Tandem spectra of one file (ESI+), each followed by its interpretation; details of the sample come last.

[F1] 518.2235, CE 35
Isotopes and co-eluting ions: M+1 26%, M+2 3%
113.0598:14[C6H9O2+] 131.0701:8[C6H11O3+] 137.0597:100[C8H9O2+] 138.0630:8 153.0912:10[C9H13O2+] 171.1018:6[C9H15O3+] 177.0910:41[C11H13O2+] 178.0942:5 179.0704:18[C10H11O3+] 271.1331:10[C17H19O3+] 289.1437:20[C17H21O4+] 290.1470:4
Call: Ion C23H36NO12+, likely [M+NH4]+ of C23H32O12; structure open. Estimated probability 0.98. Retention time: 374 s.

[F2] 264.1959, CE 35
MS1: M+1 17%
58.0651:100[C3H8N+] 130.0499:16
Call: The ion is C16H26NO2+. Estimated probability 0.98. Retention time: 374 s.

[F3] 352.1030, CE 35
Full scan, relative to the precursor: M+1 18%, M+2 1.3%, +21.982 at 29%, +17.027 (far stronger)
85.0285:9[C4H5O2+] 97.0285:7[C5H5O2+] 99.0804:6[C6H11O+] 130.0651:100[C9H8N+] 131.0684:12 141.0183:15[C6H5O4+] 141.0910:5[C8H13O2+] 170.0602:6[C11H8NO+] 172.0757:39[C11H10NO+] 173.0792:5 176.0706:88[C10H10NO2+] 177.0743:10 188.0707:6[C11H10NO2+] 218.0814:13[C12H12NO3+] 277.1076:10[C15H17O5+] 288.0868:10[C15H14NO5+] 306.0975:6[C15H16NO6+] 316.0823:12[C16H14NO6+]
Call: Ion C16H18NO8+, likely [M+H]+ of C16H17NO8; structure open. Estimated probability 0.98. Retention time: 374 s.
Chance of each structure for C16H17NO8 [M+H]+: O=C(O)Cc1cn(C2OC(C(=O)O)C(O)C(O)C2O)c2ccccc12 (in silico), p=0.19; Indolylacetylglucuronide, O=C(Cc1c[nH]c2ccccc12)OC1OC(C(=O)O)C(O)C(O)C1O, p=0.04; none of these, p=0.77

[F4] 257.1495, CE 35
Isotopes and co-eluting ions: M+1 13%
55.0542:5[C4H7+] 83.0604:4[C4H7N2+] 83.0855:18[C6H11+] 84.0444:10[C4H6NO+] 101.0710:9[C4H9N2O+] 111.0804:19[C7H11O+] 128.1070:13[C7H14NO+] 129.0659:21[C5H9N2O2+] 130.0499:100[C5H8NO3+] 131.0533:5 147.0765:45[C5H11N2O3+] 240.1232:10[C12H18NO4+] 257.1497:14[precursor]
Call: Ion C12H21N2O4+, likely [M+H]+ of C12H20N2O4; structure open. Estimated probability 0.74. Retention time: 377 s.
Chance of each structure for C12H20N2O4 [M+H]+: N(2)-[(2E)-3-methylhex-2-enoyl]-glutamine, CCCC(C)=CC(=O)NC(CCC(N)=O)C(=O)O, p=0.17; 5-amino-2-(hept-2-enoylamino)-5-oxopentanoic acid, CCCCC=CC(=O)NC(CCC(N)=O)C(=O)O (in silico), p=0.06; none of these, p=0.77

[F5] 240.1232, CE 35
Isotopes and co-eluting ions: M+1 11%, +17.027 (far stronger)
55.0543:7[C4H7+] 83.0855:21[C6H11+] 84.0443:11[C4H6NO+] 111.0805:20[C7H11O+] 130.0499:100[C5H8NO3+] 131.0530:6 142.0651:5 240.1229:9[precursor]
Call: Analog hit: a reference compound | CCCCC=CC(=O)NC(CCC(N)=O)C(=O)O | [M+H]+ | delta -17.0265 | -H3N. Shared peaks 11, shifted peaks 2. That gives C12H18NO4+. The link is tentative. Retention time: 378 s.

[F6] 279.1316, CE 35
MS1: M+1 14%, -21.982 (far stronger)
60.0808:7[C3H10N+] 84.0443:12[C4H6NO+] 85.0284:100[C4H5O2+] 105.0698:23[C8H9+] 119.0491:18[C8H7O+] 123.0530:8[C4H8N2NaO+] 129.0659:16[C5H9N2O2+] 130.0498:99[C5H8NO3+] 137.0594:10[C8H9O2+] 147.0763:15[C5H11N2O3+] 149.0232:17[C8H5O3+] 150.0913:12[C9H12NO+] 151.0477:12[C5H8N2NaO2+] 152.0317:15[C5H7NNaO3+] 169.0584:19[C5H10N2NaO3+] 221.0809:24 262.1046:11[C12H17NNaO4+] 279.1317:64[precursor]
Call: Ion C12H20N2NaO4+, likely [M+Na]+ of C12H20N2O4; structure open. Estimated probability 0.95. Retention time: 379 s.
Chance of each structure for C12H20N2O4 [M+Na]+: 5-amino-2-(hept-2-enoylamino)-5-oxopentanoic acid, CCCCC=CC(=O)NC(CCC(N)=O)C(=O)O (in silico), p=0.11; none of these, p=0.89

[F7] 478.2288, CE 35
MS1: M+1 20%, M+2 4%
115.0389:6[C5H7O3+] 119.0855:100[C9H11+] 120.0888:8 135.1168:4[C10H15+] 143.0857:4[C11H11+] 157.1012:4[C12H13+] 185.1324:7[C14H17+] 197.0809:9[C10H13O4+] 203.1431:5[C14H19O+] 231.1381:7[C15H19O2+]
Call: Ion formula probably C21H36NO11+. Estimated probability 0.51. Retention time: 381 s.

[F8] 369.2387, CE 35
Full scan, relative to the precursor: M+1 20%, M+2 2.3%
100.0757:100[C5H10NO+] 101.0790:5 169.1335:73[C9H17N2O+] 170.1370:7 269.1495:5[C13H21N2O4+] 270.1696:5[C14H24NO4+] 369.2387:33[precursor]
Call: Ion formula probably C19H33N2O5+. Estimated probability 0.90. Retention time: 382 s.

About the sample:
MS platform: Thermo Orbitrap Exploris 480
Study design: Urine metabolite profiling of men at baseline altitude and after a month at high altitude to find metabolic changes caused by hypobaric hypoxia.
Sample metadata: run type: pooled QC; sample source: Solvent Mixture; material: Urine
Data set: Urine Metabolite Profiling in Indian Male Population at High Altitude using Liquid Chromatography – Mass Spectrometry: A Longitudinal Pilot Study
